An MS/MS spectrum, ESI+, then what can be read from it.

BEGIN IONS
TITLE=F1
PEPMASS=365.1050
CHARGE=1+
67.0362 2
72.9343 2
109.0305 2
131.9484 2
162.9215 2
163.0169 2
172.8682 2
174.9686 1
177.9120 2
179.1332 1
182.9370 2
185.0423 11 C6H10NaO5+ (loss of C6H12O6)
186.0416 2
187.0810 1
198.9658 2
202.9646 1
202.9820 1
203.0162 1
203.0534 35
203.1043 1
204.0571 3
223.9242 2
226.9641 2 C2H4NaO11+ (loss of C10H18)
234.8337 2
240.9475 2
241.0306 2
258.9915 1
267.9265 2
270.9435 1
278.8689 2
278.9390 4
304.9010 1
306.9664 1
331.8443 2
349.0680 2
365.1054 100 C12H22NaO11+ (precursor)
END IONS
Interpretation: Ion formula C12H22NaO11+; adduct and structure open. Eluted at 112 s.

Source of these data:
Species: Nepenthes x ventrata
Instrument: Bruker Daltonics maXis series
Material: pitcher tissue
Method: diluted 1:10 injection, positive mode
Extract: non-polar (MTBE)
Time: 72 h
Treatment: untreated (no prey)
Dataset: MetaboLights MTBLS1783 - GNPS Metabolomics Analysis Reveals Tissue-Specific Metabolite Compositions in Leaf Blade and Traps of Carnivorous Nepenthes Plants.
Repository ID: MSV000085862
